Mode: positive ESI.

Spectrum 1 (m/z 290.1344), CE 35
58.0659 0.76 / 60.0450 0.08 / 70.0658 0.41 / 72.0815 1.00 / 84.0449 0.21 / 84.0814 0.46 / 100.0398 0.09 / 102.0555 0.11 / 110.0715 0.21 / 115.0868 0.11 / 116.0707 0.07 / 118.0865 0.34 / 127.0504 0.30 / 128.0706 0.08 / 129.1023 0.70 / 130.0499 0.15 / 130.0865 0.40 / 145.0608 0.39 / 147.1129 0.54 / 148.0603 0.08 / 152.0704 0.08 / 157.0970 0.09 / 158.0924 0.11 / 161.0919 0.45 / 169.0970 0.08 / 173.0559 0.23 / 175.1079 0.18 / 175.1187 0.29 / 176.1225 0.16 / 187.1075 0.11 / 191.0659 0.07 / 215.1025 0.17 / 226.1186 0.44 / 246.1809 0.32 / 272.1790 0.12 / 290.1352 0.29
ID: Likely formula C11H19N3O6 ([M+H]+, ion C11H20N3O6+). Observed at 8.0 min.
Fragment ions: 58.0659: C3H8N+ | 60.0450: C2H6NO+ | 70.0658: C4H8N+ | 72.0815: C4H10N+ | 84.0449: C4H6NO+ | 84.0814: C5H10N+ | 100.0398: C4H6NO2+ | 102.0555: C4H8NO2+ | 110.0715: C5H8N3+ | 115.0868: C5H11N2O+ | 116.0707: C5H10NO2+ | 118.0865: C5H12NO2+ | 127.0504: C5H7N2O2+ | 128.0706: C6H10NO2+ | 129.1023: C6H13N2O+ | 130.0499: C5H8NO3+ | 130.0865: C6H12NO2+ | 145.0608: C5H9N2O3+ | 147.1129: C6H15N2O2+ | 148.0603: C5H10NO4+ | 152.0704: C8H10NO2+ | 157.0970: C7H13N2O2+ | 158.0924: C6H12N3O2+ | 161.0919: C6H13N2O3+ | 169.0970: C8H13N2O2+ | 173.0559: C6H9N2O4+ | 175.1079: C7H15N2O3+ | 187.1075: C8H15N2O3+ | 191.0659: C6H11N2O5+ (C5H9NO lost) | 215.1025: C9H15N2O4+ (C2H5NO2 lost) | 226.1186: C10H16N3O3+ (CH2O2 + H2O lost) | 290.1352: precursor

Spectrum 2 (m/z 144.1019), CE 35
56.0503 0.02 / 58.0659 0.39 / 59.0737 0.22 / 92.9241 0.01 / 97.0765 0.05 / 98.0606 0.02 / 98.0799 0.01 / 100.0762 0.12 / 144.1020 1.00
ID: Ion formula C7H14NO2+; adduct and structure open. Observed at 8.0 min.
Structure candidates for C7H14NO2 [M]+, most likely first: 0.14 (2-ethenoxy-2-oxoethyl)-trimethylazanium, C=COC(=O)C[N+](C)(C)C | 0.10 trimethyl-(2-oxooxolan-3-yl)azanium, C[N+](C)(C)C1CCOC1=O | 0.10 CC(=O)C(=O)C[N+](C)(C)C (in silico) | 0.66 not listed
Fragment ions: 56.0503: C3H6N+ (C4H8O2 lost) | 58.0659: C3H8N+ (C4H6O2 lost) | 98.0606: C5H8NO+ (C2H6O lost) | 100.0762: C5H10NO+ (C2H4O lost) | 144.1020: precursor

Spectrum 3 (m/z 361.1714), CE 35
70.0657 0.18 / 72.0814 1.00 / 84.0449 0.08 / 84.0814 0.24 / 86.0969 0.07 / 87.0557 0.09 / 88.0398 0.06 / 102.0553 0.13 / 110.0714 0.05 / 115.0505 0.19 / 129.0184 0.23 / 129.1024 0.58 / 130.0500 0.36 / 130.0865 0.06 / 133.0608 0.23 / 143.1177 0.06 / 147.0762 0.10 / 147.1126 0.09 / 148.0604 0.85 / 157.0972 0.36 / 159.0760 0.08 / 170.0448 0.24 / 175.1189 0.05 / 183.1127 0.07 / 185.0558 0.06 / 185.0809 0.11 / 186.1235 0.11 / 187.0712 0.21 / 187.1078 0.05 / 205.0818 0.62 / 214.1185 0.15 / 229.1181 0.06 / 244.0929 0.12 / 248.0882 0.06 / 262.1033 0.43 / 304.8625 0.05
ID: Likely formula C14H24N4O7 ([M+H]+, ion C14H25N4O7+). Observed at 8.0 min.
Structure candidates for C14H24N4O7 [M+H]+, most likely first: 0.15 CC(C)C(N)C(=O)NCC(=O)NCC(=O)NC(CCC(=O)O)C(=O)O (in silico) | 0.85 not listed
Fragment ions: 70.0657: C4H8N+ | 72.0814: C4H10N+ | 84.0449: C4H6NO+ | 84.0814: C5H10N+ | 86.0969: C5H12N+ | 87.0557: C3H7N2O+ | 88.0398: C3H6NO2+ | 102.0553: C4H8NO2+ | 110.0714: C5H8N3+ | 115.0505: C4H7N2O2+ | 129.0184: C5H5O4+ | 129.1024: C6H13N2O+ | 130.0500: C5H8NO3+ | 130.0865: C6H12NO2+ | 133.0608: C4H9N2O3+ | 143.1177: C7H15N2O+ | 147.0762: C5H11N2O3+ | 147.1126: C6H15N2O2+ | 148.0604: C5H10NO4+ | 157.0972: C7H13N2O2+ | 159.0760: C6H11N2O3+ | 170.0448: C7H8NO4+ | 175.1189: C6H15N4O2+ | 183.1127: C9H15N2O2+ | 185.0558: C7H9N2O4+ | 185.0809: C9H13O4+ | 186.1235: C8H16N3O2+ | 187.0712: C7H11N2O4+ | 187.1078: C8H15N2O3+ | 205.0818: C7H13N2O5+ | 214.1185: C9H16N3O3+ | 229.1181: C10H17N2O4+ | 244.0929: C9H14N3O5+ | 248.0882: C8H14N3O6+ | 262.1033: C9H16N3O6+ (C5H9NO lost)

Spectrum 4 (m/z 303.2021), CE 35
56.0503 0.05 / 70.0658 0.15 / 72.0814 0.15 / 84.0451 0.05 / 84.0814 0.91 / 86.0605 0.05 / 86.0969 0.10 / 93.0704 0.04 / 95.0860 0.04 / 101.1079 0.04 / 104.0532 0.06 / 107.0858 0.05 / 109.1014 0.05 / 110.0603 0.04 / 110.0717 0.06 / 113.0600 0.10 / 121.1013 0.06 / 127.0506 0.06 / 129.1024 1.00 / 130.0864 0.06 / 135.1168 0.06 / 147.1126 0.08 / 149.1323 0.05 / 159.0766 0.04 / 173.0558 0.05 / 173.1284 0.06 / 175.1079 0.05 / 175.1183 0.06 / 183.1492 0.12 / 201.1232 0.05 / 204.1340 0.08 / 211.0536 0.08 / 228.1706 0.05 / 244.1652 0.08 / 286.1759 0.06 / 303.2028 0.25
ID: Likely formula C13H26N4O4 ([M+H]+, ion C13H27N4O4+). Observed at 8.0 min.
Fragment ions: 56.0503: C3H6N+ | 70.0658: C4H8N+ | 72.0814: C4H10N+ | 84.0451: C4H6NO+ | 84.0814: C5H10N+ | 86.0605: C4H8NO+ | 86.0969: C5H12N+ | 95.0860: C7H11+ | 101.1079: C5H13N2+ | 107.0858: C8H11+ | 109.1014: C8H13+ | 110.0717: C5H8N3+ | 113.0600: C6H9O2+ | 121.1013: C9H13+ | 127.0506: C5H7N2O2+ | 129.1024: C6H13N2O+ | 130.0864: C6H12NO2+ | 135.1168: C10H15+ | 147.1126: C6H15N2O2+ | 149.1323: C11H17+ | 173.0558: C6H9N2O4+ | 173.1284: C8H17N2O2+ | 175.1079: C7H15N2O3+ | 183.1492: C10H19N2O+ | 201.1232: C9H17N2O3+ | 204.1340: C8H18N3O3+ (C5H9NO lost) | 228.1706: C11H22N3O2+ (C2H5NO2 lost) | 244.1652: C11H22N3O3+ (C2H5NO lost) | 286.1759: C13H24N3O4+ (NH3 lost) | 303.2028: precursor

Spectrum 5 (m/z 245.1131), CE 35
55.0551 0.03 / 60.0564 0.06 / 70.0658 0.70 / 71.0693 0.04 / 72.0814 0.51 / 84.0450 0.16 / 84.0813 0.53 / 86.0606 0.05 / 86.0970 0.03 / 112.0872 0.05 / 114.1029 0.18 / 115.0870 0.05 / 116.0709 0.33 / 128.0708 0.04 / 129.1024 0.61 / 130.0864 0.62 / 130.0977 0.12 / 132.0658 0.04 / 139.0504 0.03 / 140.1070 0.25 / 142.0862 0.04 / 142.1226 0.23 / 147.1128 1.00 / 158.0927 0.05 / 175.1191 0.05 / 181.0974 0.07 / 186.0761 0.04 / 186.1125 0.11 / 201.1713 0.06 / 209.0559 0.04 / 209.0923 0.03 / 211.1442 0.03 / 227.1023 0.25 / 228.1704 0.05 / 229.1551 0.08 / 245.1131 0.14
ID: Likely formula C10H16N2O5 ([M+H]+, ion C10H17N2O5+). Observed at 8.0 min.
Structure candidates for C10H16N2O5 [M+H]+, most likely first: 0.06 Prolylglutamic acid, O=C(O)CCC(NC(=O)C1CCCN1)C(=O)O | 0.04 6-amino-2-[[(Z)-3-carboxyprop-2-enoyl]amino]hexanoic acid, NCCCCC(NC(=O)C=CC(=O)O)C(=O)O | 0.90 not listed
Fragment ions: 70.0658: C4H8N+ | 72.0814: C4H10N+ | 84.0450: C4H6NO+ | 84.0813: C5H10N+ | 86.0606: C4H8NO+ | 115.0870: C5H11N2O+ | 116.0709: C5H10NO2+ | 129.1024: C6H13N2O+ | 130.0864: C6H12NO2+ | 140.1070: C8H14NO+ | 142.1226: C8H16NO+ | 147.1128: C6H15N2O2+ (C4H2O3 lost) | 181.0974: C9H13N2O2+ (CH2O2 + H2O lost) | 186.1125: C9H16NO3+ (CHNO2 lost) | 227.1023: C10H15N2O4+ (H2O lost) | 245.1131: precursor

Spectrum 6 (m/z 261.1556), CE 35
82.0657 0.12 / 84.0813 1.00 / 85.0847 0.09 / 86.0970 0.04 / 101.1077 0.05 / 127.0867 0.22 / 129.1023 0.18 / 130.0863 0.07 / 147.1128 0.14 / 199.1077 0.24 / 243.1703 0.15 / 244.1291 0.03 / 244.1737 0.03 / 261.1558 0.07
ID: Likely formula C10H20N4O4 ([M+H]+, ion C10H21N4O4+). Likely class: Carboxylic acids and derivatives. Observed at 7.9 min.
Fragment ions: 82.0657: C5H8N+ | 84.0813: C5H10N+ | 101.1077: C5H13N2+ | 127.0867: C6H11N2O+ | 129.1023: C6H13N2O+ | 130.0863: C6H12NO2+ | 147.1128: C6H15N2O2+ | 199.1077: C9H15N2O3+ (CH6N2O lost) | 261.1558: precursor

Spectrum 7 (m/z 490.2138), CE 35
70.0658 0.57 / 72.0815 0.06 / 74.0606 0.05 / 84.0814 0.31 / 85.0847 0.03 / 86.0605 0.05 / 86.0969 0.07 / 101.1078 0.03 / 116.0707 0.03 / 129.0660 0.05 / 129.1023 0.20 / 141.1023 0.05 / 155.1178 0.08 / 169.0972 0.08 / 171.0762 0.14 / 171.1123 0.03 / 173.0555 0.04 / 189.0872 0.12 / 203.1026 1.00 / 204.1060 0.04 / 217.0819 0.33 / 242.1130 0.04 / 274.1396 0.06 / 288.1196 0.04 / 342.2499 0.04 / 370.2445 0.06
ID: Likely formula C19H31N5O10 ([M+H]+, ion C19H32N5O10+). Observed at 8.0 min.
Fragment ions: 70.0658: C4H8N+ | 72.0815: C4H10N+ | 74.0606: C3H8NO+ | 84.0814: C5H10N+ | 86.0605: C4H8NO+ | 86.0969: C5H12N+ | 129.0660: C5H9N2O2+ | 129.1023: C6H13N2O+ | 141.1023: C7H13N2O+ | 155.1178: C8H15N2O+ | 169.0972: C8H13N2O2+ | 171.0762: C7H11N2O3+ | 189.0872: C7H13N2O4+ | 203.1026: C8H15N2O4+ | 217.0819: C8H13N2O5+ | 274.1396: C11H20N3O5+

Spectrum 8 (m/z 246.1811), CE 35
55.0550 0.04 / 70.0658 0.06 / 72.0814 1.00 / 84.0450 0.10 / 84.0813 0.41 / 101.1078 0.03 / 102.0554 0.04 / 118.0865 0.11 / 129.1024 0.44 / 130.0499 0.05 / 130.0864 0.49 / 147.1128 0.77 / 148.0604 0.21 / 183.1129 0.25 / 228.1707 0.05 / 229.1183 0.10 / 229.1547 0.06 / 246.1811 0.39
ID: Ion formula C11H24N3O3+; adduct and structure open. Observed at 8.0 min.
Fragment ions: 55.0550: C4H7+ | 70.0658: C4H8N+ | 72.0814: C4H10N+ | 84.0450: C4H6NO+ | 84.0813: C5H10N+ | 102.0554: C4H8NO2+ | 118.0865: C5H12NO2+ | 129.1024: C6H13N2O+ | 130.0499: C5H8NO3+ | 130.0864: C6H12NO2+ | 147.1128: C6H15N2O2+ (C5H9NO lost) | 183.1129: C9H15N2O2+ (C2H9NO lost) | 228.1707: C11H22N3O2+ (H2O lost) | 229.1547: C11H21N2O3+ (NH3 lost) | 246.1811: precursor

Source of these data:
Sample origin: Bacteroides fragilis
Instrument: Thermo Q-Exactive HF
Study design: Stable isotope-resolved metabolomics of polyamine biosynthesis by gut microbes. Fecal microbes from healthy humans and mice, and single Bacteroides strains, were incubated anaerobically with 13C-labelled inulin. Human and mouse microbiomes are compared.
This injection: material: microbial cells; method: HILIC-HRMS; treatment: 13C-labelled inulin tracer; strain: ATCC 25285; time: 24 h
Project: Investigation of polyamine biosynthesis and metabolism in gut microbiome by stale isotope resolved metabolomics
